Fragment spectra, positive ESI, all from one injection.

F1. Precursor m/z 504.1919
69.0343 [5%] [C4H5O+]
85.0298 [9%] [C4H5O2+]
97.0299 [14%] [C5H5O2+]
109.0276 [27%] [C6H5O2+]
113.0573 [6%]
127.0393 [15%] [C6H7O3+]
141.0543 [15%] [C7H9O3+]
159.0670 [14%]
163.0612 [12%] [C6H11O5+]
169.0513 [7%] [C8H9O4+]
187.0599 [17%] [C8H11O5+]
219.0861 [100%] [C9H15O6+]
Interpretation: C18H34NO15+; most likely C18H30O15 as [M+NH4]+. No structure assigned. RT = 1.0 min

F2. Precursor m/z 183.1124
43.0214 [7%]
45.0345 [7%] [C2H5O+]
55.9460 [7%]
56.0512 [17%]
56.9455 [7%]
68.0508 [7%] [C4H6N+]
70.0647 [5%] [C4H8N+]
77.0393 [13%] [C6H5+]
79.0537 [8%] [C6H7+]
80.0491 [14%] [C5H6N+]
82.0538 [16%]
84.9602 [6%]
95.0510 [15%]
95.0851 [5%] [C7H11+]
97.0762 [100%] [C5H9N2+]
97.9690 [14%]
98.0603 [34%] [C5H8NO+]
98.9831 [11%]
105.0697 [8%] [C8H9+]
123.0907 [7%] [C7H11N2+]
137.0939 [5%]
139.0850 [22%]
Interpretation: The ion is C9H15N2O2+. RT = 2.2 min

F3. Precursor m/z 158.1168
41.0420 [12%]
43.0577 [4%]
44.0168 [4%]
55.0566 [15%]
65.0399 [9%] [C5H5+]
67.0553 [46%] [C5H7+]
69.0729 [12%]
77.0386 [4%] [C6H5+]
79.0540 [13%] [C6H7+]
81.0695 [10%] [C6H9+]
91.0550 [6%] [C7H7+]
93.0702 [16%] [C7H9+]
95.0853 [100%] [C7H11+]
95.9748 [5%]
97.0672 [7%]
115.0556 [10%]
116.9774 [5%]
123.0839 [8%]
128.0623 [7%]
140.0247 [6%]
141.0897 [11%] [C8H13O2+]
143.0701 [18%]
Interpretation: The ion is C8H16NO2+. RT = 2.3 min

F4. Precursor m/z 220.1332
72.9386 [10%]
100.9330 [13%]
101.9497 [8%]
107.0758 [10%]
108.0800 [7%] [C7H10N+]
117.9345 [10%]
118.9431 [8%]
134.0984 [7%]
136.0780 [8%]
173.0843 [10%]
174.0912 [39%] [C11H12NO+]
174.1273 [8%] [C12H16N+]
175.0974 [12%]
176.0703 [37%] [C10H10NO2+]
176.1069 [10%] [C11H14NO+]
177.0789 [22%]
188.1077 [9%] [C12H14NO+]
191.0943 [8%]
192.1010 [17%] [C11H14NO2+]
192.1379 [11%] [C12H18NO+]
202.1305 [8%]
220.1339 [100%] [precursor]
Interpretation: C13H18NO2+; most likely C13H17NO2 as [M+H]+. No structure assigned. RT = 2.5 min

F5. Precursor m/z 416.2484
45.0370 [32%]
46.0676 [6%]
73.0282 [63%] [C3H5O2+]
89.0610 [69%] [C4H9O2+]
129.0552 [15%] [C6H9O3+]
133.0875 [100%] [C6H13O3+]
143.0847 [20%] [C11H11+]
177.1178 [17%]
268.0020 [16%]
371.2266 [19%] [C16H35O9+]
371.2416 [38%]
375.1097 [19%]
398.2065 [7%]
399.2430 [26%]
416.2434 [47%]
Interpretation: The ion is C17H38NO10+. RT = 2.5 min

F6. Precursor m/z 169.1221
41.0442 [23%]
43.0216 [9%]
55.0580 [32%]
56.9643 [16%]
57.0379 [5%]
67.0578 [64%]
69.0698 [6%] [C5H9+]
71.9526 [18%]
77.0391 [19%] [C6H5+]
79.0546 [64%] [C6H7+]
81.0702 [100%] [C6H9+]
91.0527 [34%]
93.0712 [21%] [C7H9+]
105.0692 [11%] [C8H9+]
107.0869 [33%] [C8H11+]
123.1207 [32%]
Interpretation: The ion is C10H17O2+. This ion alone may not settle the call. RT = 3.4 min

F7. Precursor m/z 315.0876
229.0495 [34%] [C13H9O4+]
257.0446 [9%] [C14H9O5+]
272.0673 [24%]
285.0384 [3%]
299.0561 [5%] [C16H11O6+]
300.0624 [73%]
315.0862 [100%] [precursor]
Interpretation: C17H14O6, [M+H]+: Jaranol or an isomer (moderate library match). COc1cc(O)c2c(=O)c(OC)c(-c3ccc(O)cc3)oc2c1 The isomer Ermanin (COc1ccc(-c2oc3cc(O)cc(O)c3c(=O)c2OC)cc1) fits about as well. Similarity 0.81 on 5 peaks. RT = 3.5 min

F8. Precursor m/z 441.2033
145.0291 [62%] [C9H5O2+]
177.0552 [100%] [C10H9O3+]
248.1270 [9%] [C14H18NO3+]
248.1404 [4%]
265.1597 [32%] [C19H21O+]
Interpretation: Tentative: Diferuloyl putrescine (C24H28N2O6, [M+H]+), COc1cc(C=CC(=O)NCCCCNC(=O)C=Cc2ccc(O)c(OC)c2)ccc1O, or a close isomer. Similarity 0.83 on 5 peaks. RT = 3.5 min

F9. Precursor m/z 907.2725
107.0449 [6%]
199.0719 [20%]
347.0944 [3%]
359.0951 [15%] [C15H19O10+]
371.0815 [11%]
373.1039 [9%]
451.1134 [10%]
453.1255 [14%]
465.1396 [5%] [C22H25O11+]
477.1019 [10%] [C22H21O12+]
679.1951 [9%]
707.1722 [9%] [C46H27O8+]
707.1843 [12%]
719.2173 [3%] [C41H35O12+]
801.2075 [18%] [C52H33O9+]
801.2269 [10%] [C49H37O11+]
801.2628 [10%]
813.1772 [10%]
813.2276 [42%] [C50H37O11+]
813.2639 [6%]
907.2789 [100%] [precursor]
Interpretation: C56H43O12+; most likely C56H42O12 as [M+H]+. No structure assigned. RT = 3.7 min.
Ranked candidates for C56H42O12 [M+H]+: Hopeaphenol, Oc1ccc(C2Oc3cc(O)cc4c3C2c2cc(O)cc(O)c2C(c2ccc(O)cc2)C4C2c3cc(O)cc4c3C(c3cc(O)cc(O)c3C2c2ccc(O)cc2)C(c2ccc(O)cc2)O4)cc1: 0.43; Oc1ccc(C2Oc3cc(O)c4c(c3C2c2cc(O)cc(O)c2)C2C(c3ccc(O)cc3)c3c(O)cc(O)cc3C3c5c(cc(O)cc5C2C4c2ccc(O)cc2)OC3c2ccc(O)cc2)cc1: 0.11; Oc1ccc(C2Oc3cc(O)c4c5c3C2c2cc(O)cc(O)c2C(c2ccc(O)cc2)C5c2c(O)cc(O)c3c2C(C4c2ccc(O)cc2)C(c2cc(O)cc(O)c2)C3c2ccc(O)cc2)cc1: 0.08; Oc1ccc(C2Oc3cc(O)c4c(c3C2c2cc(O)cc(O)c2)C2C(c3ccc(O)cc3)c3c(O)cc5c(c3C2C4c2ccc(O)cc2)C(c2cc(O)cc(O)c2)C(c2ccc(O)cc2)O5)cc1: 0.06; Oc1ccc(C2Oc3cc(O)cc4c3C2c2cc(O)c(O)cc2C(c2ccc(O)cc2)C4C2c3cc(O)cc4c3C(c3cc(O)cc(O)c3C2c2ccc(O)cc2)C(c2ccc(O)cc2)O4)cc1: 0.05; not listed: 0.27

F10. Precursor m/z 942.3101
199.0747 [11%] [C13H11O2+]
215.0695 [6%] [C13H11O3+]
229.0852 [5%] [C14H13O3+]
347.0920 [6%] [C21H15O5+]
359.0940 [9%]
451.1125 [4%]
453.1339 [12%] [C28H21O6+]
585.1604 [5%] [C29H29O13+]
625.1467 [4%] [C38H25O9+]
707.2015 [7%]
719.1928 [9%] [C44H31O10+]
801.2255 [34%]
813.2316 [32%] [C50H37O11+]
831.2397 [6%] [C50H39O12+]
907.2695 [100%] [C56H43O12+]
925.2900 [54%] [C56H45O13+]
Interpretation: The ion is C56H48NO13+. Class: 2-arylbenzofuran flavonoids. RT = 3.7 min

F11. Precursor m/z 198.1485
41.0429 [15%]
55.0564 [27%]
57.0352 [22%]
67.0560 [75%]
69.0710 [24%] [C5H9+]
77.0398 [61%] [C6H5+]
79.0552 [93%] [C6H7+]
81.0704 [33%] [C6H9+]
83.0499 [24%] [C5H7O+]
91.0548 [73%] [C7H7+]
93.0701 [100%] [C7H9+]
95.0855 [13%] [C7H11+]
97.0648 [19%] [C6H9O+]
105.0693 [20%] [C8H9+]
107.0856 [40%] [C8H11+]
109.1020 [15%] [C8H13+]
119.0851 [16%] [C9H11+]
121.1003 [20%] [C9H13+]
135.1161 [71%] [C10H15+]
145.1020 [24%] [C11H13+]
163.1130 [13%] [C11H15O+]
168.0827 [14%]
Interpretation: The ion is C11H20NO2+. RT = 3.7 min

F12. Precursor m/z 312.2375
45.0364 [53%]
57.0722 [12%]
73.0645 [7%] [C4H9O+]
83.0858 [6%] [C6H11+]
89.0604 [100%] [C4H9O2+]
101.0954 [28%] [C6H13O+]
133.0851 [48%] [C6H13O3+]
145.1222 [15%] [C8H17O2+]
177.1118 [22%]
189.1465 [10%]
239.1478 [24%] [C10H23O6+]
295.2109 [68%] [C14H31O6+]
Interpretation: C14H34NO6+; most likely C14H30O6 as [M+NH4]+. No structure assigned. RT = 3.8 min.
Ranked candidates for C14H30O6 [M+NH4]+: 2-[2-[2-[2-(2-butoxyethoxy)ethoxy]ethoxy]ethoxy]ethanol, CCCCOCCOCCOCCOCCOCCO: 0.46; not listed: 0.54

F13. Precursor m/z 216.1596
41.0470 [14%]
55.0551 [23%] [C4H7+]
67.0550 [32%] [C5H7+]
69.0710 [54%] [C5H9+]
77.0390 [15%] [C6H5+]
79.0554 [25%] [C6H7+]
81.0705 [18%] [C6H9+]
93.0702 [31%] [C7H9+]
95.0853 [14%] [C7H11+]
96.0780 [17%]
97.0634 [24%] [C6H9O+]
100.0730 [24%]
107.0863 [37%] [C8H11+]
109.0994 [24%]
128.1103 [23%]
135.1163 [79%] [C10H15+]
145.0964 [22%]
152.1406 [41%]
170.1521 [17%]
180.1387 [100%] [C11H18NO+]
181.1274 [25%]
198.1522 [51%]
Interpretation: C11H22NO3+; most likely C11H21NO3 as [M+H]+. No structure assigned. Class: Fatty Acyls. RT = 3.8 min.
Ranked candidates for C11H21NO3 [M+H]+: 11-amino-11-oxoundecanoic acid, NC(=O)CCCCCCCCCC(=O)O (in silico): 0.18; not listed: 0.82

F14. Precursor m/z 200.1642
41.0424 [11%]
55.0549 [18%] [C4H7+]
67.0563 [64%]
69.0711 [25%] [C5H9+]
79.0553 [43%] [C6H7+]
81.0709 [100%] [C6H9+]
83.0859 [6%] [C6H11+]
84.9594 [10%]
91.0552 [13%] [C7H7+]
93.0726 [9%]
95.0859 [89%] [C7H11+]
97.0670 [7%]
99.0802 [9%] [C6H11O+]
105.0713 [12%] [C8H9+]
107.0863 [6%] [C8H11+]
119.0849 [12%] [C9H11+]
121.1023 [6%] [C9H13+]
123.1155 [9%] [C9H15+]
137.1359 [6%]
147.1149 [11%]
165.1284 [12%] [C11H17O+]
183.1398 [8%] [C11H19O2+]
Interpretation: The ion is C11H22NO2+. RT = 4.0 min

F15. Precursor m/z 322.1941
72.0806 [10%] [C4H10N+]
84.9598 [10%]
91.0561 [8%]
109.0631 [9%]
121.0512 [28%]
136.0760 [66%] [C8H10NO+]
145.0906 [7%]
160.1121 [100%] [C11H14N+]
322.1905 [30%] [precursor]
Interpretation: The ion is C20H24N3O+. RT = 4.1 min

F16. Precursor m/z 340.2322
45.0391 [25%]
57.0729 [14%]
73.0291 [65%] [C3H5O2+]
89.0593 [76%] [C4H9O2+]
101.0946 [20%]
133.0861 [69%] [C6H13O3+]
145.1175 [12%]
145.1292 [7%]
189.1415 [6%]
205.1033 [8%]
239.1524 [13%]
295.2132 [100%] [C14H31O6+]
Interpretation: C15H34NO7+; most likely C15H30O7 as [M+NH4]+. No structure assigned. RT = 4.2 min.
Ranked candidates for C15H30O7 [M+NH4]+: CCCCOCCOCCOCCOCCOCCOC=O (in silico): 0.23; not listed: 0.77

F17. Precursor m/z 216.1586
44.0530 [21%]
57.0754 [6%]
84.9612 [5%]
86.0970 [100%] [C5H12N+]
115.0530 [6%] [C9H7+]
128.1064 [42%] [C7H14NO+ (*CN(CCCC)C(C)=O)]
170.1180 [37%] [C9H16NO2+]
174.1494 [27%] [C9H20NO2+]
175.0171 [8%]
198.0448 [4%]
Interpretation: [M+H]+ of C11H21NO3: Ethyl 3-(N-butylacetamido)propionate, CCCCN(CCC(=O)OCC)C(C)=O. RT = 4.3 min.
Ranked candidates for C11H21NO3 [M+H]+: Ethyl 3-(N-butylacetamido)propionate, CCCCN(CCC(=O)OCC)C(C)=O: 0.93; not listed: 0.07

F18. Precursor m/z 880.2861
145.0249 [6%]
169.0495 [6%] [C8H9O4+]
177.0565 [34%]
303.0835 [13%]
345.0948 [10%] [C18H17O7+]
345.1129 [4%] [C22H17O4+]
557.1635 [100%] [C28H29O12+]
862.2497 [7%]
880.2926 [21%] [precursor]
Interpretation: The ion is C40H50NO21+. Class: Carboxylic acids and derivatives. RT = 4.3 min

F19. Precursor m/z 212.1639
41.0437 [28%]
44.0153 [23%]
55.0566 [97%]
67.0554 [68%] [C5H7+]
69.0710 [100%] [C5H9+]
77.0396 [54%] [C6H5+]
79.0546 [69%] [C6H7+]
81.0706 [68%] [C6H9+]
83.0873 [85%]
91.0545 [60%] [C7H7+]
93.0714 [85%] [C7H9+]
95.0872 [31%]
97.0658 [43%] [C6H9O+]
107.0862 [48%] [C8H11+]
111.0793 [32%] [C7H11O+]
117.0690 [27%] [C9H9+]
121.1023 [28%] [C9H13+]
123.1184 [21%] [C9H15+]
149.1323 [79%] [C11H17+]
166.1588 [74%] [C11H20N+]
167.1445 [29%] [C11H19O+]
194.1520 [50%]
Interpretation: The ion is C12H22NO2+. RT = 4.4 min.
Ranked candidates: 12-amino-12-oxododecanoic acid, NC(=O)CCCCCCCCCCC(=O)O as [M+H-H2O]+ (in silico): 0.06; azacyclotridecane-2,13-dione, O=C1CCCCCCCCCCC(=O)N1 as [M+H]+: 0.06; not listed: 0.88

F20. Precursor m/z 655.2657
127.0446 [4%]
137.0624 [7%]
145.0293 [9%] [C9H5O2+]
147.0382 [4%]
175.0423 [7%]
175.0703 [7%] [C6H11N2O4+]
177.0543 [31%] [C10H9O3+]
293.0763 [6%] [C13H13N2O6+]
307.1000 [22%]
308.0616 [22%]
325.0903 [15%] [C15H17O8+]
325.1077 [86%] [C19H17O5+]
351.0858 [46%]
488.1691 [100%] [C28H26NO7+]
492.1913 [60%]
518.1651 [23%]
518.1887 [12%]
593.3129 [9%]
595.1084 [13%]
609.1606 [18%]
619.0697 [18%]
Interpretation: C37H39N2O9+; most likely C37H38N2O9 as [M+H]+. No structure assigned. RT = 4.4 min.
Ranked candidates for C37H38N2O9 [M+H]+: COc1cc(CCNC(=O)C=Cc2cc(OC)c3c(c2)C(C(=O)NCCc2ccc(O)cc2)C(c2ccc(O)c(OC)c2)O3)ccc1O (in silico): 0.12; COc1cc(C=C(C(=O)NCCc2ccc(O)cc2)c2cc(C=CC(=O)NCCc3ccc(O)c(OC)c3)cc(OC)c2O)ccc1O (in silico): 0.05; not listed: 0.83

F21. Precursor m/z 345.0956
83.0501 [3%] [C5H7O+]
136.0163 [6%]
148.0518 [8%]
149.0600 [3%] [C9H9O2+]
151.0428 [3%]
155.0728 [5%]
173.0827 [13%]
185.0596 [7%] [C12H9O2+]
213.0597 [5%]
239.1030 [5%]
256.0734 [5%]
269.0412 [16%]
284.0680 [54%]
300.0592 [3%]
312.0679 [30%]
312.1027 [3%]
329.0770 [5%]
329.1782 [6%]
330.0748 [27%]
345.0970 [100%] [precursor]
Interpretation: C18H17O7+; most likely C18H16O7 as [M+H]+. No structure assigned. RT = 4.6 min.
Ranked candidates for C18H16O7 [M+H]+: Eupatorin, COc1ccc(-c2cc(=O)c3c(O)c(OC)c(OC)cc3o2)cc1O: 0.25; not listed: 0.75

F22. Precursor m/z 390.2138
83.0487 [11%] [C5H7O+]
101.0593 [5%] [C5H9O2+]
107.0464 [9%]
111.0434 [12%] [C6H7O2+]
127.0780 [8%]
155.0689 [28%] [C8H11O3+]
173.0793 [52%]
227.1244 [12%]
373.1845 [100%] [C18H29O8+]
Interpretation: C18H32NO8+; most likely C18H28O8 as [M+NH4]+. No structure assigned. RT = 4.7 min.
Ranked candidates for C18H28O8 [M+NH4]+: O=C1CCCCC(=O)OCCOC(=O)CCCCC(=O)OCCCCO1 (in silico): 0.11; not listed: 0.89

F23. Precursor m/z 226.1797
55.0557 [29%] [C4H7+]
67.0561 [60%]
69.0705 [14%] [C5H9+]
77.0393 [38%] [C6H5+]
79.0561 [99%]
81.0709 [100%] [C6H9+]
83.0858 [26%] [C6H11+]
91.0546 [41%] [C7H7+]
93.0695 [69%] [C7H9+]
95.0849 [100%] [C7H11+]
107.0859 [37%] [C8H11+]
109.1007 [17%] [C8H13+]
111.0826 [16%]
117.0692 [12%] [C9H9+]
121.1003 [28%] [C9H13+]
131.0846 [33%] [C10H11+]
135.1154 [14%]
145.1017 [11%] [C11H13+]
149.1289 [12%]
163.1470 [25%] [C12H19+]
173.1275 [21%]
191.1412 [11%]
Interpretation: The ion is C13H24NO2+. RT = 4.8 min

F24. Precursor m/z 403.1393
105.0682 [5%]
121.0670 [10%]
137.0581 [5%]
139.0038 [5%]
147.0820 [8%] [C10H11O+]
163.0812 [4%]
171.1387 [14%]
257.0835 [4%]
258.0513 [5%]
313.1121 [5%]
327.0876 [10%] [C18H15O6+]
329.0667 [5%] [C17H13O7+]
330.0689 [10%]
355.0833 [7%] [C19H15O7+]
358.0732 [7%]
373.0918 [100%] [C19H17O8+]
388.1092 [20%]
388.1278 [7%]
389.1036 [5%]
403.1360 [83%] [precursor]
Interpretation: C21H23O8+; most likely C21H22O8 as [M+H]+. No structure assigned. RT = 4.8 min

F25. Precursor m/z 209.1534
43.0253 [10%]
55.0578 [30%]
65.0405 [10%]
67.0543 [40%] [C5H7+]
77.0403 [34%]
79.0542 [62%] [C6H7+]
81.0705 [100%] [C6H9+]
83.0879 [8%]
85.9688 [8%]
88.9557 [11%]
91.0541 [59%] [C7H7+]
93.0706 [37%] [C7H9+]
95.0842 [44%] [C7H11+]
105.0718 [27%]
107.0862 [15%] [C8H11+]
109.0654 [8%] [C7H9O+]
120.9458 [9%]
121.1037 [19%]
131.0825 [23%]
151.0560 [10%]
152.0619 [17%]
191.1471 [11%]
Interpretation: The ion is C13H21O2+. RT = 4.8 min

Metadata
Source given for the study: unidentified soil organisms
MS platform: TripleTOF 5600
Study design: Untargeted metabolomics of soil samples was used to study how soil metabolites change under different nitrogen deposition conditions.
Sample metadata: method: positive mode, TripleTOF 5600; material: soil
Study: Nitrogen deposition soil samples
